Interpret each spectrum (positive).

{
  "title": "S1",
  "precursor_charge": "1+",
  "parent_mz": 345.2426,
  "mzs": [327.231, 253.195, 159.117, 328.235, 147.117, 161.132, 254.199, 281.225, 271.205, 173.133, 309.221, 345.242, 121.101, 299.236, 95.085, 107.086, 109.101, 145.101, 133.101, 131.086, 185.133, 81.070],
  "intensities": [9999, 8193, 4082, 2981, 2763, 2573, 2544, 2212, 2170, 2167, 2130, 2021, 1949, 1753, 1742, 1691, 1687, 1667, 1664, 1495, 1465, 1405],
  "assignment": ["C22H31O2+ (H2O lost)", "C19H25+ (C3H8O3 lost)", "C12H15+", "", "C11H15+", "C12H17+", "", "C21H29+ (CH2O2 + H2O lost)", "C19H27O+ (C3H6O2 lost)", "C13H17+", "C22H29O+ (2 H2O lost)", "C22H33O3+ precursor", "C9H13+", "C21H31O+ (CH2O2 lost)", "C7H11+", "C8H11+", "C8H13+", "C11H13+", "C10H13+", "C10H11+", "C14H17+", "C6H9+"]
}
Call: Ion formula C22H33O3+; adduct and structure open. (p = 1.00). Eluted at 3.6 min.

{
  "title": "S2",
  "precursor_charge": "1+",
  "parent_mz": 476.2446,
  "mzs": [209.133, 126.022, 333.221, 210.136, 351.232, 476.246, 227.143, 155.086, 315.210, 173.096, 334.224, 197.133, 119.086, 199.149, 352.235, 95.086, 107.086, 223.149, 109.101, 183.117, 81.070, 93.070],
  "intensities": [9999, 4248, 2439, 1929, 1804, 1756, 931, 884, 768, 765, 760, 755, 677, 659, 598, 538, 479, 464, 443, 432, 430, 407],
  "assignment": ["C16H17+", "C2H8NO3S+", "C24H29O+", "", "C24H31O2+", "C26H38NO5S+ precursor", "C16H19O+", "C12H11+", "C24H27+", "C12H13O+", "", "C15H17+", "C9H11+", "C15H19+", "", "C7H11+", "C8H11+", "C17H19+", "C8H13+", "C14H15+", "C6H9+", "C7H9+"]
}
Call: Ion formula C26H38NO5S+; adduct and structure open. (p = 0.95). Eluted at 3.6 min.

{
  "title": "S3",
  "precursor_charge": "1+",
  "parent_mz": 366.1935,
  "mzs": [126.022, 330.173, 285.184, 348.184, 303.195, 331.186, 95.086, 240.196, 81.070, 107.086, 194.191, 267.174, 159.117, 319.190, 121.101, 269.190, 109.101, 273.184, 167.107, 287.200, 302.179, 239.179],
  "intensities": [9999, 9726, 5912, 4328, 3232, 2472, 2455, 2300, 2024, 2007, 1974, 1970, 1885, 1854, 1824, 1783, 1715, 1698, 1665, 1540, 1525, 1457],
  "assignment": ["C2H8NO3S+", "C16H28NO4S+ (2 H2O lost)", "", "C16H30NO5S+ (H2O lost)", "", "", "C7H11+", "C14H26NO2+", "C6H9+", "C8H11+", "C13H24N+", "", "C12H15+", "", "C9H13+", "", "C8H13+", "", "C10H15O2+", "", "C15H28NO3S+ (CH2O2 + H2O lost)", ""]
}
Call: C16H32NO6S+; most likely C16H31NO6S as [M+H]+. No structure assigned. (p = 0.98). Eluted at 3.6 min.
Chance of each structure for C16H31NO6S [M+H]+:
  O=C(O)CCCCCCCCCCCCC(=O)NCCS(=O)(=O)O (in silico), p=18%
  something else, p=82%

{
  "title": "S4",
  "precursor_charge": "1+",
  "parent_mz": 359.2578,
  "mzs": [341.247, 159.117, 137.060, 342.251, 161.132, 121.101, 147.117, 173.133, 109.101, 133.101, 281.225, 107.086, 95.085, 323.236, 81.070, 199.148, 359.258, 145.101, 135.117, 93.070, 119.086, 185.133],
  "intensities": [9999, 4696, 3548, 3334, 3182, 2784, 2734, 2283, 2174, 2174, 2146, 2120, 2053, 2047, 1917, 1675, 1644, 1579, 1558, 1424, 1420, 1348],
  "assignment": ["C23H33O2+ (H2O lost)", "C12H15+", "", "", "C12H17+", "C9H13+", "C11H15+", "C13H17+", "C8H13+", "C10H13+", "", "C8H11+", "C7H11+", "C23H31O+ (2 H2O lost)", "C6H9+", "C15H19+", "C23H35O3+ precursor", "C11H13+", "C10H15+", "C7H9+", "C9H11+", "C14H17+"]
}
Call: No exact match. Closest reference: Muricholic acid, CC(CCC(=O)O)C1CCC2C3C(O)C(O)C4CC(O)CCC4(C)C3CCC12C ([M+H-2H2O]+ 373.2737), shifted by -14.0157 (-CH2). That gives C23H35O3+. Treat the relationship as a lead only. Eluted at 3.6 min.

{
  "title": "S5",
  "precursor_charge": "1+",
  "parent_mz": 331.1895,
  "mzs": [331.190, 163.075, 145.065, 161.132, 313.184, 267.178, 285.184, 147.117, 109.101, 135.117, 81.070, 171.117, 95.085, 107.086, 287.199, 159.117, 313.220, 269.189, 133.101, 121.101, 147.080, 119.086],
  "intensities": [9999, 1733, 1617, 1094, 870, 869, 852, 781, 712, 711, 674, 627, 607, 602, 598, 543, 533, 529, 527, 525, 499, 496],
  "assignment": ["C20H27O4+ precursor", "C10H11O2+", "C10H9O+", "C12H17+", "", "", "C19H25O2+ (CH2O2 lost)", "C11H15+", "C8H13+", "C10H15+", "C6H9+", "C13H15+", "C7H11+", "C8H11+", "", "C12H15+", "", "", "C10H13+", "C9H13+", "C10H11O+", "C9H11+"]
}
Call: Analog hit: 7-ethenyl-1,4a,7-trimethyl-6-oxo-2,3,4,8,8a,9,10,10a-octahydrophenanthrene-1-carboxylic acid | C=CC1(C)CC2CCC3C(C)(C(=O)O)CCCC3(C)C2=CC1=O | [M+H]+ | delta +13.9793 | +O -H2. Ion C20H27O4+, neutral C20H26O4. The formula is firmer than the structure. Eluted at 3.7 min.

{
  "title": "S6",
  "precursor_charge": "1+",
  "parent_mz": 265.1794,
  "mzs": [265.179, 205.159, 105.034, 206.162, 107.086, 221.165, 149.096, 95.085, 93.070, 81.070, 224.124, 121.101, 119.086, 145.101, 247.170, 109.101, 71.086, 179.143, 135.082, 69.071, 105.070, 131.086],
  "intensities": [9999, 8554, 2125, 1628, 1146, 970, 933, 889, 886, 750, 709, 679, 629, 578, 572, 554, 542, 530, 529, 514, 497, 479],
  "assignment": ["C16H25O3+ precursor", "C14H21O+ (C2H4O2 lost)", "C7H5O+", "", "C8H11+", "", "C10H13O+", "C7H11+", "C7H9+", "C6H9+", "", "C9H13+", "C9H11+", "C11H13+", "C16H23O2+ (H2O lost)", "C8H13+", "C5H11+", "C12H19O+ (C4H6O2 lost)", "", "C5H9+", "C8H9+", "C10H11+"]
}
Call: Ion formula C16H25O3+; adduct and structure open. (p = 1.00). Eluted at 3.7 min.

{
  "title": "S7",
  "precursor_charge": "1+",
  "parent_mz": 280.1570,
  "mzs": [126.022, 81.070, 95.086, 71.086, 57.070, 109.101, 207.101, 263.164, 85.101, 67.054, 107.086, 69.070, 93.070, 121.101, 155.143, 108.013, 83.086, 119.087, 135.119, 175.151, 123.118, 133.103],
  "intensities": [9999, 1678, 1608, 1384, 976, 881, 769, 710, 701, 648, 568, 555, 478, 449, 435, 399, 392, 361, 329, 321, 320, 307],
  "assignment": ["C2H8NO3S+", "C6H9+", "C7H11+", "C5H11+", "C4H9+", "C8H13+", "", "", "C6H13+", "C5H7+", "C8H11+", "C5H9+", "C7H9+", "C9H13+", "C10H19O+", "", "", "", "", "", "", ""]
}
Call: C12H26NO4S+; most likely C12H25NO4S as [M+H]+. No structure assigned. (p = 0.93). Eluted at 3.7 min.

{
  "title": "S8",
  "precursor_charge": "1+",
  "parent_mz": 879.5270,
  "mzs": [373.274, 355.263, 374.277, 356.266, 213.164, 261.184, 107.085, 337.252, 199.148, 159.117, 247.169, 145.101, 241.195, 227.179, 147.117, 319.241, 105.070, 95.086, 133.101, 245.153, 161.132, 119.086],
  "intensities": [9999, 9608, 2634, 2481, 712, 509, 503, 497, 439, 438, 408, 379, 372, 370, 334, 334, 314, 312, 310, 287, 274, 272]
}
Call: Not annotated. Eluted at 3.8 min.

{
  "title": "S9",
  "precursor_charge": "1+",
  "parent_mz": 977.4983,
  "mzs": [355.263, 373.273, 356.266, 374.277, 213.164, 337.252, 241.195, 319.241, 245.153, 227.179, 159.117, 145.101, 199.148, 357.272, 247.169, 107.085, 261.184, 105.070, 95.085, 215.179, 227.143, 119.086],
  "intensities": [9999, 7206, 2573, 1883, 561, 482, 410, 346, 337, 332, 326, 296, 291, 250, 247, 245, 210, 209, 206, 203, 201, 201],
  "assignment": ["C24H35O2+", "C24H37O3+", "", "", "C16H21+", "C24H33O+", "C18H25+", "", "", "", "", "", "", "", "", "", "", "", "", "", "", ""]
}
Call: Ion formula C48H81O16S2+; adduct and structure open. Class: Steroids and steroid derivatives. (p = 1.00). Eluted at 3.8 min.
Chance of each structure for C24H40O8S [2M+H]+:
  Cholic acid 3-sulfate, CC(CCC(=O)O)C1CCC2C3C(O)CC4CC(OS(=O)(=O)O)CCC4(C)C3CC(O)C12C, p=13%
  something else, p=87%

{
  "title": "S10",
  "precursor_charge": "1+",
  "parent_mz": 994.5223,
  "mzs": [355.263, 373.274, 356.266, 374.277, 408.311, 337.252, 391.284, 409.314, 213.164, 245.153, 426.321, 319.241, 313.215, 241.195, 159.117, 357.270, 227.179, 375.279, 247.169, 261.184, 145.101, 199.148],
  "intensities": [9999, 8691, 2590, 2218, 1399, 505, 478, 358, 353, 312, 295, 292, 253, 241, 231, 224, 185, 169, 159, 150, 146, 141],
  "assignment": ["C24H35O2+", "C24H37O3+", "", "", "C24H42NO4+", "C24H33O+", "C24H39O4+", "", "", "", "", "", "", "", "", "", "", "", "", "", "", ""]
}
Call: Ion formula C48H84NO16S2+; adduct and structure open. This ion alone may not settle the call. (p = 0.95). Eluted at 3.8 min.

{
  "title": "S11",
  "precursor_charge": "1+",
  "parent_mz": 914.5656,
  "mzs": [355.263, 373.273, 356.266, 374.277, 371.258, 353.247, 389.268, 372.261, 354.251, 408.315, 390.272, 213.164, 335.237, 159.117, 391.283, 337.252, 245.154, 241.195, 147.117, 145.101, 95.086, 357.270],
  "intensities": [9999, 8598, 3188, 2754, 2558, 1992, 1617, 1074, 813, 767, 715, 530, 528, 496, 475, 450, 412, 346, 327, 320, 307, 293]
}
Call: Unassigned. Eluted at 3.8 min.

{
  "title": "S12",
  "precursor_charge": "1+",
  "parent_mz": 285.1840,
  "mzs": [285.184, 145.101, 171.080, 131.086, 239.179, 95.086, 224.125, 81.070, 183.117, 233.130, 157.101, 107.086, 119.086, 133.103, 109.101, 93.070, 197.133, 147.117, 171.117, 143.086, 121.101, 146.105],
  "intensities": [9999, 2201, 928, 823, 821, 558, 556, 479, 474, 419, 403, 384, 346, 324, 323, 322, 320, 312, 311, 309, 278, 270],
  "assignment": ["C19H25O2+ precursor", "C11H13+", "C12H11O+", "C10H11+", "C18H23+ (CH2O2 lost)", "C7H11+", "", "C6H9+", "C14H15+", "", "C12H13+", "C8H11+", "C9H11+", "", "C8H13+", "C7H9+", "C15H17+ (C4H8O2 lost)", "C11H15+", "C13H15+", "C11H11+", "C9H13+", ""]
}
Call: Ion formula C19H25O2+; adduct and structure open. (p = 1.00). Eluted at 3.8 min.

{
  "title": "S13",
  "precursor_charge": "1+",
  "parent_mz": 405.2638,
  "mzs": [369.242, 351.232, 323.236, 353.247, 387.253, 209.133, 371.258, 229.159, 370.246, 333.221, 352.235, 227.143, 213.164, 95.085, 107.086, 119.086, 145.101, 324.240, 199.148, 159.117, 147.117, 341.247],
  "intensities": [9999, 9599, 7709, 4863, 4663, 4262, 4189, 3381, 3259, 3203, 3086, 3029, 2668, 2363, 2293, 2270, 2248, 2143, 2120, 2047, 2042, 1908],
  "assignment": ["C24H33O3+ (2 H2O lost)", "C24H31O2+ (3 H2O lost)", "C23H31O+ (CH6O4 lost)", "", "C24H35O4+ (H2O lost)", "C16H17+", "", "C16H21O+", "", "C24H29O+ (H8O4 lost)", "", "C16H19O+", "C16H21+", "C7H11+", "C8H11+", "C9H11+", "C11H13+", "", "C15H19+", "C12H15+", "C11H15+", "C23H33O2+ (CH2O2 + H2O lost)"]
}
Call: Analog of 12-Ketolithocholic acid (CC(CCC(=O)O)C1CCC2C3CCC4CC(O)CCC4(C)C3CC(=O)C12C); mass difference +13.9793, +O -H2. Formula C24H36O5, [M+H]+. Treat the relationship as a lead only. Eluted at 3.9 min.

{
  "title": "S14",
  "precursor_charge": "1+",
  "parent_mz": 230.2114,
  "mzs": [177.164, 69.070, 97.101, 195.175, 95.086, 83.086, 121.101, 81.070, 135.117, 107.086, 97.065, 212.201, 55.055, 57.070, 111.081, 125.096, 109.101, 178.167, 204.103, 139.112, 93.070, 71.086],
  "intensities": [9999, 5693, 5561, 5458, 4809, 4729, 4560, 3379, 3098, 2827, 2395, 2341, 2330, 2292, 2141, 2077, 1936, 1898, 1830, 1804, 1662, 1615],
  "assignment": ["C13H21+ (2 H2O + NH3 lost)", "C5H9+", "C7H13+", "C13H23O+ (H2O + NH3 lost)", "C7H11+", "C6H11+", "C9H13+", "C6H9+", "C10H15+ (C3H13NO2 lost)", "C8H11+", "C6H9O+", "C13H26NO+ (H2O lost)", "C4H7+", "C4H9+", "C7H11O+", "C8H13O+", "C8H13+", "", "", "", "C7H9+", "C5H11+"]
}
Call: Ion formula C13H28NO2+; adduct and structure open. Class: Fatty Acyls. (p = 0.99). Eluted at 3.9 min.

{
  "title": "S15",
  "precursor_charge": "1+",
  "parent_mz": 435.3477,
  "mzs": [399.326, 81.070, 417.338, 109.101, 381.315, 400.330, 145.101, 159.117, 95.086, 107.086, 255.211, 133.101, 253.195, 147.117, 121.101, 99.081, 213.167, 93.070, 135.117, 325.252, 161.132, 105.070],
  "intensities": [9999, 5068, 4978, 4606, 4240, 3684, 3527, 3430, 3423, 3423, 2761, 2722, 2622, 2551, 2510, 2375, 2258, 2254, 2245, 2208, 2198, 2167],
  "assignment": ["C27H43O2+ (2 H2O lost)", "C6H9+", "C27H45O3+ (H2O lost)", "C8H13+", "C27H41O+ (3 H2O lost)", "", "C11H13+", "C12H15+", "C7H11+", "C8H11+", "", "C10H13+", "", "C11H15+", "C9H13+", "C6H11O+", "", "C7H9+", "C10H15+", "", "C12H17+", "C8H9+"]
}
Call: Ion formula C27H47O4+; adduct and structure open. Class: Steroids and steroid derivatives. (p = 1.00). Eluted at 3.9 min.

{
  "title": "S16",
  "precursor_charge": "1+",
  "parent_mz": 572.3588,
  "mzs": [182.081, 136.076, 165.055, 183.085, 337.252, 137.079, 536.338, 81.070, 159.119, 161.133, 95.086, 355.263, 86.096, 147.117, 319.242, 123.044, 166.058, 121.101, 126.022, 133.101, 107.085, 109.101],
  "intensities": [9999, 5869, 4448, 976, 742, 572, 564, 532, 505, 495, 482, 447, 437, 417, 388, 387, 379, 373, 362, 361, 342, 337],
  "assignment": ["C9H12NO3+", "C8H10NO+", "C9H9O3+", "", "C24H33O+", "", "C33H46NO5+ (2 H2O lost)", "C6H9+", "", "C12H17+", "C7H11+", "C24H35O2+", "C5H12N+", "C11H15+", "", "", "", "", "", "", "", ""]
}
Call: C33H50NO7+; most likely C33H49NO7 as [M+H]+. No structure assigned. Class: Steroids and steroid derivatives. (p = 0.98). Eluted at 3.9 min.

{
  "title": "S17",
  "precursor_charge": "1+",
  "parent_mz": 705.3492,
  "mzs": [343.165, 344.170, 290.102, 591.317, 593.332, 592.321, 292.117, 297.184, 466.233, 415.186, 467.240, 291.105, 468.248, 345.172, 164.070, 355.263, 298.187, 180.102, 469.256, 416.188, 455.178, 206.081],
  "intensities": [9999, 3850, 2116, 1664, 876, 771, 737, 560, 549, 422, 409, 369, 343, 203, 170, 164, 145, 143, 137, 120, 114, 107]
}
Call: No confident match or formula. Eluted at 4.0 min.

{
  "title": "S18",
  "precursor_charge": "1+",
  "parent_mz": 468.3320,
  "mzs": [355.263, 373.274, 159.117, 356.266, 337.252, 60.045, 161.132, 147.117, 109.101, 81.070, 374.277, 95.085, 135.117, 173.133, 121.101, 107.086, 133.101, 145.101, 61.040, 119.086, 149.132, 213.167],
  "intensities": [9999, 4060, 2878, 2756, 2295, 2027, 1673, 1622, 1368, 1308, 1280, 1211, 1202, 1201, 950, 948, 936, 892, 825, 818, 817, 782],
  "assignment": ["C24H35O2+", "C24H37O3+ (C2H9NO3 lost)", "C12H15+", "", "C24H33O+", "", "C12H17+", "C11H15+", "C8H13+", "C6H9+", "", "C7H11+", "C10H15+", "C13H17+", "C9H13+", "C8H11+", "C10H13+", "C11H13+", "", "C9H11+", "C11H17+", ""]
}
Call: Ion formula C26H46NO6+; adduct and structure open. Class: Steroids and steroid derivatives. (p = 0.92). Eluted at 4.0 min.

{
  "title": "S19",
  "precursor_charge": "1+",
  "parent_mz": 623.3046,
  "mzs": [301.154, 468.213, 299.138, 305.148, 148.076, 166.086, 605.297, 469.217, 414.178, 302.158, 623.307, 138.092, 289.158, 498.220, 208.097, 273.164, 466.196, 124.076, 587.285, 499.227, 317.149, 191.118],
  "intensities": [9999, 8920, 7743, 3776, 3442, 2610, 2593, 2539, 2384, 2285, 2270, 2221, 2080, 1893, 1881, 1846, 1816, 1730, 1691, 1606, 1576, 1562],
  "assignment": ["C17H21N2O3+", "C25H30N3O6+", "C17H19N2O3+", "C16H21N2O4+", "C9H10NO+", "C9H12NO2+", "C33H41N4O7+ (H2O lost)", "", "C22H26N2O6+•", "", "C33H43N4O8+ precursor", "C8H12NO+", "C21H21O+", "", "C11H14NO3+", "C21H21+", "C25H28N3O6+", "C7H10NO+", "C33H39N4O6+ (2 H2O lost)", "C30H31N2O5+", "C17H21N2O4+", "C11H15N2O+"]
}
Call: C33H43N4O8+; most likely C33H42N4O8 as [M+H]+. No structure assigned. Class: Tetrapyrroles and derivatives. (p = 0.94). Eluted at 4.0 min.

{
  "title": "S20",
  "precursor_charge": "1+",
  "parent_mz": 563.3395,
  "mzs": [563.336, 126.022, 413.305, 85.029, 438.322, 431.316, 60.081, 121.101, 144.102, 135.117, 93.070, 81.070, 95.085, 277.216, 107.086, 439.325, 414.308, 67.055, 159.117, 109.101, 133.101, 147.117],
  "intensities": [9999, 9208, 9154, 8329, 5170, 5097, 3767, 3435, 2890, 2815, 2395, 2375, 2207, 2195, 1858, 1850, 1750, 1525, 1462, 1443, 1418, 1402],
  "assignment": ["C27H51N2O8S+ precursor", "C2H8NO3S+", "C24H45O3S+", "C4H5O2+", "", "C24H47O4S+", "C3H10N+", "C9H13+", "C7H14NO2+", "C10H15+", "C7H9+", "C6H9+", "C7H11+", "C18H29O2+", "C8H11+", "", "", "C5H7+", "C12H15+", "C8H13+", "C10H13+", "C11H15+"]
}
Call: C27H51N2O8S+; most likely C27H50N2O8S as [M+H]+. No structure assigned. (p = 0.93). Eluted at 4.1 min.
Chance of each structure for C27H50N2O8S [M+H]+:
  C[N+](C)(C)CC(CC(=O)[O-])OC(=O)CCCCCCCC=CCCCCCCCC(=O)NCCS(=O)(=O)O (in silico), p=19%
  something else, p=81%

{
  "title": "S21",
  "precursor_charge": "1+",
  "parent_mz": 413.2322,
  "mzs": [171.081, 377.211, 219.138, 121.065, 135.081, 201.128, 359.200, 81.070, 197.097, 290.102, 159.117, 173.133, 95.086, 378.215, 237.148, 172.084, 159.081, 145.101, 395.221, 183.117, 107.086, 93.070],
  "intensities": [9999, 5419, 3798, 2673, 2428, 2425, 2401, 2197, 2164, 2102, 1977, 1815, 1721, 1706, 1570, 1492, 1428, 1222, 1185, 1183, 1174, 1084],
  "assignment": ["C12H11O+", "C25H29O3+ (2 H2O lost)", "C14H19O2+", "C8H9O+", "C9H11O+", "C14H17O+", "C25H27O2+ (3 H2O lost)", "C6H9+", "C14H13O+", "", "C12H15+", "C13H17+", "C7H11+", "", "C14H21O3+", "", "C11H11O+", "C11H13+", "C25H31O4+ (H2O lost)", "C14H15+", "C8H11+", "C7H9+"]
}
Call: Tentative composition C25H33O5+. (p = 0.78). Eluted at 4.1 min.

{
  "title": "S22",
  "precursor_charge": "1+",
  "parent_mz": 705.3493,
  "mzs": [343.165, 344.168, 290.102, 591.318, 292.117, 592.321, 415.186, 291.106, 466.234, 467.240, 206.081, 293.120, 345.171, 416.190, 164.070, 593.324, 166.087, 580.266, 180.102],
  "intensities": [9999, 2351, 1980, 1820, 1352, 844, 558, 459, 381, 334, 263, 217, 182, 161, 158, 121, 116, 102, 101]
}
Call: Unknown. Eluted at 4.2 min.

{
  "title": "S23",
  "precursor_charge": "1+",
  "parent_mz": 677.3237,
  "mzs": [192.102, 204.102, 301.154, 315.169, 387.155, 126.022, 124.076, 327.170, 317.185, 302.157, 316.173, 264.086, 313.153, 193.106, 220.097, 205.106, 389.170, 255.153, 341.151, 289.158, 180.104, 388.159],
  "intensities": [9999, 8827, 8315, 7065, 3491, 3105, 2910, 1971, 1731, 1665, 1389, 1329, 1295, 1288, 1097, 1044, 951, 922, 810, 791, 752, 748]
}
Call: Unassigned. Eluted at 4.2 min.

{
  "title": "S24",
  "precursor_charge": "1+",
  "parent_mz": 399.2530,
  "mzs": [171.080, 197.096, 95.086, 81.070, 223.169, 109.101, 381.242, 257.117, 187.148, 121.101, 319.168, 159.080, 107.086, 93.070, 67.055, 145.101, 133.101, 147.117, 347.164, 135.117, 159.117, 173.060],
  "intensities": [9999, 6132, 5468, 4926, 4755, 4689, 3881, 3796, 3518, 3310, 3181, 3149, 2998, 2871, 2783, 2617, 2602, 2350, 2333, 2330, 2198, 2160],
  "assignment": ["C12H11O+", "C14H13O+", "C7H11+", "C6H9+", "C14H23O2+", "C8H13+", "C25H33O3+ (H2O lost)", "C16H17O3+", "C14H19+", "C9H13+", "C22H23O2+ (C3H12O2 lost)", "C11H11O+", "C8H11+", "C7H9+", "C5H7+", "C11H13+", "C10H13+", "C11H15+", "", "C10H15+", "C12H15+", "C11H9O2+"]
}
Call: Ion formula C25H35O4+; adduct and structure open. (p = 0.99). Eluted at 4.2 min.

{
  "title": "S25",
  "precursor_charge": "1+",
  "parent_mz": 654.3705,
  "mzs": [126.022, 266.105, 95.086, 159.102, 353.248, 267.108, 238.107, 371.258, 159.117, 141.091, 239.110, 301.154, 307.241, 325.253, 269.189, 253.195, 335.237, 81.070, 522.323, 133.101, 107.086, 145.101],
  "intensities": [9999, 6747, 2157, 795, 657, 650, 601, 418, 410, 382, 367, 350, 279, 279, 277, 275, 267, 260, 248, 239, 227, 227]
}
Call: Not annotated. Eluted at 4.3 min.

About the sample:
Species: Mus musculus
MS platform: Q-Exactive
Preparation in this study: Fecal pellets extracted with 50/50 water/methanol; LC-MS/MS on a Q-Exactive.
Sample metadata: dose: 4 weeks; treatment: intermittent hypoxia (IHH); genotype: LDLR knockout; setting: In chamber; cage: 10; time: collection 9; medium: high-fat diet; latitude and longitude as deposited: 32.84 N, 117.26 W; extract: 50/50 water/methanol; material: feces
Title: Mouse Fecal Metabolites
